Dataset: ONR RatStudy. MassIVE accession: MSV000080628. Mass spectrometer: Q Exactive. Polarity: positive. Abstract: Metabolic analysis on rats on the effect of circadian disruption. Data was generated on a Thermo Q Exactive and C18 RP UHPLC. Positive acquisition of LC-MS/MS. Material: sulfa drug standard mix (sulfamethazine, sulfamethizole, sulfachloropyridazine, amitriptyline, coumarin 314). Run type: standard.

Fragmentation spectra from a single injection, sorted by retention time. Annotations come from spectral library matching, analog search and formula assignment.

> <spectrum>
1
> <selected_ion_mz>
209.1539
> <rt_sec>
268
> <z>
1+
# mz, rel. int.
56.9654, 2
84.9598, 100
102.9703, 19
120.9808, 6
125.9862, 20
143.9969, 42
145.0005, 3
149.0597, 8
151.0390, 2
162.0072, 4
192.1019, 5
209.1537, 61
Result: Unknown.

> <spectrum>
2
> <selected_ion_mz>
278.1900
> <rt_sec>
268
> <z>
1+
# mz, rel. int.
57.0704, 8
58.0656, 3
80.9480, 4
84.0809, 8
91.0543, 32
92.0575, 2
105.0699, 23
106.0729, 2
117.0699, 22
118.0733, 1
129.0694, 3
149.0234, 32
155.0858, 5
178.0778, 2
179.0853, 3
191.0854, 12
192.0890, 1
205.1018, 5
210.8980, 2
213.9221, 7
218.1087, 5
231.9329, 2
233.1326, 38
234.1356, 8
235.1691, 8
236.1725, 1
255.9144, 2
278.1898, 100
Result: The ion is C20H24N+. Estimated probability 1.00.
Fragment ions: m/z 57.0704 C4H9+; m/z 58.0656 C3H8N+; m/z 84.0809 C5H10N+; m/z 91.0543 C7H7+; m/z 105.0699 C8H9+; m/z 117.0699 C9H9+; m/z 129.0694 C10H9+; m/z 155.0858 C12H11+; m/z 179.0853 C14H11+; m/z 191.0854 C15H11+; m/z 205.1018 C16H13+; m/z 233.1326 C18H17+; m/z 278.1898 precursor

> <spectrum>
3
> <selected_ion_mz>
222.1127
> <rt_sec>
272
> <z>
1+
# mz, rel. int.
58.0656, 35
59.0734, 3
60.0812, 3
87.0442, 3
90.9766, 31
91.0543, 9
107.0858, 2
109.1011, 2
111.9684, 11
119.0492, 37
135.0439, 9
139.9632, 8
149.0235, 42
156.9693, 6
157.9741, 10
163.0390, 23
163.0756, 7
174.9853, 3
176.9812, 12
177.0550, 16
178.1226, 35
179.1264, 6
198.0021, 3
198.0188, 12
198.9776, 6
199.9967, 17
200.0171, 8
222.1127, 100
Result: The ion is C12H16NO3+. Estimated probability 0.99.
Fragment ions: m/z 58.0656 C3H8N+; m/z 60.0812 C3H10N+; m/z 87.0442 C4H7O2+; m/z 91.0543 C7H7+; m/z 107.0858 C8H11+; m/z 109.1011 C8H13+; m/z 119.0492 C8H7O+; m/z 135.0439 C8H7O2+; m/z 149.0235 C8H5O3+; m/z 163.0390 C9H7O3+; m/z 163.0756 C10H11O2+; m/z 177.0550 C10H9O3+; m/z 178.1226 C11H16NO+; m/z 222.1127 precursor

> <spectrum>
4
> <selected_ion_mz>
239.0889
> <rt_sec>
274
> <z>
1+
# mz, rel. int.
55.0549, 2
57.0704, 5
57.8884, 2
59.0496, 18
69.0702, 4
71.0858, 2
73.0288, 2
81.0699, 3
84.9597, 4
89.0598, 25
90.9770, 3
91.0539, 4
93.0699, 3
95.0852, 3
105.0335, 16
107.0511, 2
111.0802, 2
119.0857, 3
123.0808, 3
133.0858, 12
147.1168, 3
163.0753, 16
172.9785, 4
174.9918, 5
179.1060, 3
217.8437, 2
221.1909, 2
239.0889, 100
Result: The ion is C10H16NaO5+. This ion alone may not settle the call. Estimated probability 0.96.
Fragment ions: m/z 55.0549 C4H7+; m/z 57.0704 C4H9+; m/z 59.0496 C3H7O+; m/z 69.0702 C5H9+; m/z 71.0858 C5H11+; m/z 73.0288 C3H5O2+; m/z 81.0699 C6H9+; m/z 89.0598 C4H9O2+; m/z 91.0539 C7H7+; m/z 93.0699 C7H9+; m/z 95.0852 C7H11+; m/z 105.0335 C7H5O+; m/z 111.0802 C7H11O+; m/z 119.0857 C9H11+; m/z 123.0808 C8H11O+; m/z 133.0858 C6H13O3+; m/z 163.0753 C10H11O2+; m/z 239.0889 precursor

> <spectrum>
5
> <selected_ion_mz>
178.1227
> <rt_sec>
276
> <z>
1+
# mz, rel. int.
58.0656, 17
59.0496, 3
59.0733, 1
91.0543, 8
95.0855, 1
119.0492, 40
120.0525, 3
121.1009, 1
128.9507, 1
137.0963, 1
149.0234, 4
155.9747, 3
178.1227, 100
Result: The ion is C11H16NO+. Estimated probability 1.00.
Structure candidates for C11H16NO [M]+, most likely first: (3-formylphenyl)methyl-trimethylazanium, C[N+](C)(C)Cc1cccc(C=O)c1: 0.15; (2-formylphenyl)methyl-trimethylazanium, C[N+](C)(C)Cc1ccccc1C=O: 0.15; trimethyl(phenacyl)azanium, C[N+](C)(C)CC(=O)c1ccccc1: 0.15; (4-formylphenyl)methyl-trimethylazanium, C[N+](C)(C)Cc1ccc(C=O)cc1: 0.04; none of these: 0.51
Fragment ions: m/z 58.0656 C3H8N+; m/z 59.0496 C3H7O+; m/z 91.0543 C7H7+; m/z 119.0492 C8H7O+; m/z 178.1227 precursor

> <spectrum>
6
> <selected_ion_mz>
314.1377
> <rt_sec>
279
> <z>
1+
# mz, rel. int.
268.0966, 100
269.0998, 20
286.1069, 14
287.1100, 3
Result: [M+H]+ of C18H19NO4: Coumarin 314, CCOC(=O)c1cc2cc3c4c(c2oc1=O)CCCN4CCC3. Likely class: Coumarins and derivatives. Estimated probability 0.93.
Structure candidates for C18H19NO4 [M+H]+, most likely first: Coumarin 314, CCOC(=O)c1cc2cc3c4c(c2oc1=O)CCCN4CCC3: 0.93; none of these: 0.07
Fragment ions: m/z 268.0966 C16H14NO3+; m/z 286.1069 C16H16NO4+

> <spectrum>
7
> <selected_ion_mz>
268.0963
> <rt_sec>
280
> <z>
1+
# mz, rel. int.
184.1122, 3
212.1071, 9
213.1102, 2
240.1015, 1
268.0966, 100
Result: The ion is C16H14NO3+. Estimated probability 0.99.
Structure candidates for C16H15NO4 [M+H-H2O]+, most likely first: Coumarin 343, O=C(O)c1cc2cc3c4c(c2oc1=O)CCCN4CCC3: 0.30; none of these: 0.70
Fragment ions: m/z 184.1122 C13H14N+; m/z 212.1071 C14H14NO+; m/z 240.1015 C15H14NO2+; m/z 268.0966 precursor

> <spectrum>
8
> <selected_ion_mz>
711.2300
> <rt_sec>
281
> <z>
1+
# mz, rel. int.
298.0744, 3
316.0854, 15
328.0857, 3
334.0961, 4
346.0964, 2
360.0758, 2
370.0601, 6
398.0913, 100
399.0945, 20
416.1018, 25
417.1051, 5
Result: No confident match or formula.

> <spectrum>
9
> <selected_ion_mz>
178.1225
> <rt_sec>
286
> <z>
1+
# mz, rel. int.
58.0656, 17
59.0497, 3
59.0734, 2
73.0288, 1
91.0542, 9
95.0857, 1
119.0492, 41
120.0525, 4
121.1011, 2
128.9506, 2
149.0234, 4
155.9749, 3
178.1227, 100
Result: The ion is C11H16NO+. Estimated probability 1.00.
Structure candidates for C11H16NO [M]+, most likely first: (3-formylphenyl)methyl-trimethylazanium, C[N+](C)(C)Cc1cccc(C=O)c1: 0.31; (2-formylphenyl)methyl-trimethylazanium, C[N+](C)(C)Cc1ccccc1C=O: 0.27; trimethyl(phenacyl)azanium, C[N+](C)(C)CC(=O)c1ccccc1: 0.16; (4-formylphenyl)methyl-trimethylazanium, C[N+](C)(C)Cc1ccc(C=O)cc1: 0.04; none of these: 0.22
Fragment ions: m/z 58.0656 C3H8N+; m/z 59.0497 C3H7O+; m/z 91.0542 C7H7+; m/z 119.0492 C8H7O+; m/z 178.1227 precursor

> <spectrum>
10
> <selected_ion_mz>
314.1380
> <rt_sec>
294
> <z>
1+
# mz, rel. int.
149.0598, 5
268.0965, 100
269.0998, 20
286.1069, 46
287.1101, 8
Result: [M+H]+ of C18H19NO4: Coumarin 314, CCOC(=O)c1cc2cc3c4c(c2oc1=O)CCCN4CCC3. Estimated probability 0.95.
Structure candidates for C18H19NO4 [M+H]+, most likely first: Coumarin 314, CCOC(=O)c1cc2cc3c4c(c2oc1=O)CCCN4CCC3: 0.95; none of these: 0.05
Fragment ions: m/z 149.0598 C9H9O2+; m/z 268.0965 C16H14NO3+; m/z 286.1069 C16H16NO4+

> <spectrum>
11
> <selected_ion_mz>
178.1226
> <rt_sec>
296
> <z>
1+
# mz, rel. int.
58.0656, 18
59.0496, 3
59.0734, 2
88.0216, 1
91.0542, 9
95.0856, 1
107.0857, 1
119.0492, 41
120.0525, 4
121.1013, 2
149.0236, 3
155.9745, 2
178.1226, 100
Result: The ion is C11H16NO+. Estimated probability 1.00.
Structure candidates for C11H16NO [M]+, most likely first: (3-formylphenyl)methyl-trimethylazanium, C[N+](C)(C)Cc1cccc(C=O)c1: 0.31; (2-formylphenyl)methyl-trimethylazanium, C[N+](C)(C)Cc1ccccc1C=O: 0.27; trimethyl(phenacyl)azanium, C[N+](C)(C)CC(=O)c1ccccc1: 0.16; (4-formylphenyl)methyl-trimethylazanium, C[N+](C)(C)Cc1ccc(C=O)cc1: 0.04; none of these: 0.22
Fragment ions: m/z 58.0656 C3H8N+; m/z 59.0496 C3H7O+; m/z 91.0542 C7H7+; m/z 119.0492 C8H7O+; m/z 121.1013 C9H13+; m/z 178.1226 precursor

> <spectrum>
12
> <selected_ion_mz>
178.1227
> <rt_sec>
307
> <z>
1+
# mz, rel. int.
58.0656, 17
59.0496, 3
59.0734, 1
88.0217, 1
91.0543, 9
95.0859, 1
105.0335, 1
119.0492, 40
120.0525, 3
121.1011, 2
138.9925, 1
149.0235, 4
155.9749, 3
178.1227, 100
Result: The ion is C11H16NO+. Estimated probability 1.00.
Structure candidates for C11H16NO [M]+, most likely first: (3-formylphenyl)methyl-trimethylazanium, C[N+](C)(C)Cc1cccc(C=O)c1: 0.31; (2-formylphenyl)methyl-trimethylazanium, C[N+](C)(C)Cc1ccccc1C=O: 0.27; trimethyl(phenacyl)azanium, C[N+](C)(C)CC(=O)c1ccccc1: 0.16; (4-formylphenyl)methyl-trimethylazanium, C[N+](C)(C)Cc1ccc(C=O)cc1: 0.04; none of these: 0.22
Fragment ions: m/z 58.0656 C3H8N+; m/z 59.0496 C3H7O+; m/z 91.0543 C7H7+; m/z 119.0492 C8H7O+; m/z 178.1227 precursor

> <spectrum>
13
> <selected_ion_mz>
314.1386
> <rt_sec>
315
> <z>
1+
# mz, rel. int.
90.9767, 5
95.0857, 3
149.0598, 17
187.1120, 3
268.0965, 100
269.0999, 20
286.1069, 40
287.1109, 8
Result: [M+H]+ of C18H19NO4: Coumarin 314, CCOC(=O)c1cc2cc3c4c(c2oc1=O)CCCN4CCC3. Likely class: Coumarins and derivatives. Estimated probability 0.95.
Structure candidates for C18H19NO4 [M+H]+, most likely first: Coumarin 314, CCOC(=O)c1cc2cc3c4c(c2oc1=O)CCCN4CCC3: 0.95; none of these: 0.05
Fragment ions: m/z 149.0598 C9H9O2+; m/z 268.0965 C16H14NO3+; m/z 286.1069 C16H16NO4+

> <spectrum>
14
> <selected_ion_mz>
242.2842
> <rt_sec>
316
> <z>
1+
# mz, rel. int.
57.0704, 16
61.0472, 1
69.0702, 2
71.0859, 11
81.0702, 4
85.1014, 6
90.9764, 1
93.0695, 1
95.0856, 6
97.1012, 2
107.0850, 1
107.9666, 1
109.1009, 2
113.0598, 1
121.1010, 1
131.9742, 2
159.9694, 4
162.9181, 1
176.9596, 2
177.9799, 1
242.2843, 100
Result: The ion is C16H36N+. Estimated probability 1.00.
Fragment ions: m/z 57.0704 C4H9+; m/z 69.0702 C5H9+; m/z 71.0859 C5H11+; m/z 85.1014 C6H13+; m/z 97.1012 C7H13+; m/z 242.2843 precursor

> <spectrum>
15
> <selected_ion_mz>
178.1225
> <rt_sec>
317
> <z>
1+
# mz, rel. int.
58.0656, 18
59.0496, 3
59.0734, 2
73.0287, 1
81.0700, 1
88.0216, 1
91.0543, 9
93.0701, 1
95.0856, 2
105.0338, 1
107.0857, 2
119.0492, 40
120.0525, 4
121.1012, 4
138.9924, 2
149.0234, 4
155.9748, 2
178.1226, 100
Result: The ion is C11H16NO+. Estimated probability 1.00.
Structure candidates for C11H16NO [M]+, most likely first: (3-formylphenyl)methyl-trimethylazanium, C[N+](C)(C)Cc1cccc(C=O)c1: 0.31; (2-formylphenyl)methyl-trimethylazanium, C[N+](C)(C)Cc1ccccc1C=O: 0.27; trimethyl(phenacyl)azanium, C[N+](C)(C)CC(=O)c1ccccc1: 0.16; (4-formylphenyl)methyl-trimethylazanium, C[N+](C)(C)Cc1ccc(C=O)cc1: 0.04; none of these: 0.22
Fragment ions: m/z 58.0656 C3H8N+; m/z 59.0496 C3H7O+; m/z 91.0543 C7H7+; m/z 95.0856 C7H11+; m/z 107.0857 C8H11+; m/z 119.0492 C8H7O+; m/z 121.1012 C9H13+; m/z 178.1226 precursor

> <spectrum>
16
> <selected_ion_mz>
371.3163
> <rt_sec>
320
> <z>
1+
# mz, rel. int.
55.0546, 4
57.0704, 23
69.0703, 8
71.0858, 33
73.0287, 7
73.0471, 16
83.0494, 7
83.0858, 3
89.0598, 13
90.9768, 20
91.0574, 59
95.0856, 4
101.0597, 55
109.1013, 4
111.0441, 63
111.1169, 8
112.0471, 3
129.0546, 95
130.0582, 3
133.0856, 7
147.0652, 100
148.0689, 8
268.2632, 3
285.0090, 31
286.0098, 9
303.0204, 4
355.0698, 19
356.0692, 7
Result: Formula C22H42O4, ion [M+H]+. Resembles Di(2-ethylhexyl) adipate (CCCCC(CC)COC(=O)CCCCC(=O)OCC(CC)CCCC) but not peak for peak; possibly an isomer.
Fragment ions: m/z 55.0546 C4H7+; m/z 57.0704 C4H9+; m/z 71.0858 C5H11+; m/z 83.0494 C5H7O+; m/z 101.0597 C5H9O2+; m/z 111.0441 C6H7O2+; m/z 129.0546 C6H9O3+; m/z 147.0652 C6H11O4+

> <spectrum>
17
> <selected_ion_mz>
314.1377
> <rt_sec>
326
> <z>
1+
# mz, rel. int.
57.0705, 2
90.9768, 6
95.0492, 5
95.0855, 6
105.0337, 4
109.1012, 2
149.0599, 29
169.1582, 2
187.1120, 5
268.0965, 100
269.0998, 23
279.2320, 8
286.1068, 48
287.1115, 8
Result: [M+H]+ of C18H19NO4: Coumarin 314, CCOC(=O)c1cc2cc3c4c(c2oc1=O)CCCN4CCC3. Likely class: Coumarins and derivatives. Estimated probability 0.94.
Structure candidates for C18H19NO4 [M+H]+, most likely first: Coumarin 314, CCOC(=O)c1cc2cc3c4c(c2oc1=O)CCCN4CCC3: 0.94; none of these: 0.06
Fragment ions: m/z 95.0492 C6H7O+; m/z 95.0855 C7H11+; m/z 149.0599 C9H9O2+; m/z 187.1120 C13H15O+; m/z 268.0965 C16H14NO3+; m/z 286.1068 C16H16NO4+

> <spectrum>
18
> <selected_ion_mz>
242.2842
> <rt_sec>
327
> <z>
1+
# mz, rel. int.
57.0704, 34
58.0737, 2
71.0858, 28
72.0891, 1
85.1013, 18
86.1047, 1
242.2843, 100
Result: The ion is C16H36N+. Estimated probability 1.00.
Fragment ions: m/z 57.0704 C4H9+; m/z 71.0858 C5H11+; m/z 85.1013 C6H13+; m/z 242.2843 precursor

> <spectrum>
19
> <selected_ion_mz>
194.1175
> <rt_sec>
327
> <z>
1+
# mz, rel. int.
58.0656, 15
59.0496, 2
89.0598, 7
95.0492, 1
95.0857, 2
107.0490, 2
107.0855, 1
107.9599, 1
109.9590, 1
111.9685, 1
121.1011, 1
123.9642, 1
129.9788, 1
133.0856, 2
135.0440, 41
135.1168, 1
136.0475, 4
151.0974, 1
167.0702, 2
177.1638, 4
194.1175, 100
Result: The ion is C11H16NO2+. Estimated probability 1.00.
Structure candidates for C11H16NO2 [M]+, most likely first: (4-carboxyphenyl)methyl-trimethylazanium, C[N+](C)(C)Cc1ccc(C(=O)O)cc1: 0.15; none of these: 0.85
Fragment ions: m/z 58.0656 C3H8N+; m/z 107.0490 C7H7O+; m/z 135.0440 C8H7O2+; m/z 194.1175 precursor

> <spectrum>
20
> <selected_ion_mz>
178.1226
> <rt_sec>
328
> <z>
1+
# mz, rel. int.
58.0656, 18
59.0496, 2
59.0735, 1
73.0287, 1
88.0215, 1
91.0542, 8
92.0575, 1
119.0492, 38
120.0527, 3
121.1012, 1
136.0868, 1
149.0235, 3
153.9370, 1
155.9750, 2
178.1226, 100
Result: The ion is C11H16NO+. Estimated probability 1.00.
Structure candidates for C11H16NO [M]+, most likely first: (3-formylphenyl)methyl-trimethylazanium, C[N+](C)(C)Cc1cccc(C=O)c1: 0.31; (2-formylphenyl)methyl-trimethylazanium, C[N+](C)(C)Cc1ccccc1C=O: 0.27; trimethyl(phenacyl)azanium, C[N+](C)(C)CC(=O)c1ccccc1: 0.16; (4-formylphenyl)methyl-trimethylazanium, C[N+](C)(C)Cc1ccc(C=O)cc1: 0.04; none of these: 0.22
Fragment ions: m/z 58.0656 C3H8N+; m/z 59.0496 C3H7O+; m/z 91.0542 C7H7+; m/z 119.0492 C8H7O+; m/z 178.1226 precursor

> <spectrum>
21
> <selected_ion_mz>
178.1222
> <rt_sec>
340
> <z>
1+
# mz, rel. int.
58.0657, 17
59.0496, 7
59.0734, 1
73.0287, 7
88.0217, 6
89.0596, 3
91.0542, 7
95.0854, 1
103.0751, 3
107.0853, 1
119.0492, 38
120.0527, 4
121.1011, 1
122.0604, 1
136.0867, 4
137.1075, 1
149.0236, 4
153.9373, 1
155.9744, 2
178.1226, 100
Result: The ion is C11H16NO+. Estimated probability 1.00.
Structure candidates for C11H16NO [M]+, most likely first: trimethyl(phenacyl)azanium, C[N+](C)(C)CC(=O)c1ccccc1: 0.40; (2-formylphenyl)methyl-trimethylazanium, C[N+](C)(C)Cc1ccccc1C=O: 0.14; (3-formylphenyl)methyl-trimethylazanium, C[N+](C)(C)Cc1cccc(C=O)c1: 0.10; (4-formylphenyl)methyl-trimethylazanium, C[N+](C)(C)Cc1ccc(C=O)cc1: 0.03; none of these: 0.33
Fragment ions: m/z 58.0657 C3H8N+; m/z 59.0496 C3H7O+; m/z 91.0542 C7H7+; m/z 119.0492 C8H7O+; m/z 178.1226 precursor

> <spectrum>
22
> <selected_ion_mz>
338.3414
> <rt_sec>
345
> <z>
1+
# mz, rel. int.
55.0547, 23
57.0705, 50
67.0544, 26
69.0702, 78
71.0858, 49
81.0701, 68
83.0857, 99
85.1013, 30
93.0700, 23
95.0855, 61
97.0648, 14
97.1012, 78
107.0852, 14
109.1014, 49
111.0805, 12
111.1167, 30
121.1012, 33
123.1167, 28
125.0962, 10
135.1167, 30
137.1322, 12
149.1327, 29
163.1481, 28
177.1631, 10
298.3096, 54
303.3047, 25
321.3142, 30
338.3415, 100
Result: FA 22:1 amide, C22H43NO, [M+H]+ (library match).
Fragment ions: m/z 55.0547 C4H7+; m/z 57.0705 C4H9+; m/z 67.0544 C5H7+; m/z 69.0702 C5H9+; m/z 71.0858 C5H11+; m/z 81.0701 C6H9+; m/z 83.0857 C6H11+; m/z 85.1013 C6H13+; m/z 93.0700 C7H9+; m/z 95.0855 C7H11+; m/z 97.0648 C6H9O+; m/z 97.1012 C7H13+; m/z 107.0852 C8H11+; m/z 109.1014 C8H13+; m/z 111.0805 C7H11O+; m/z 111.1167 C8H15+; m/z 121.1012 C9H13+; m/z 123.1167 C9H15+; m/z 125.0962 C8H13O+; m/z 135.1167 C10H15+; m/z 137.1322 C10H17+; m/z 149.1327 C11H17+; m/z 163.1481 C12H19+; m/z 177.1631 C13H21+; m/z 303.3047 C22H39+; m/z 321.3142 C22H41O+; m/z 338.3415 precursor
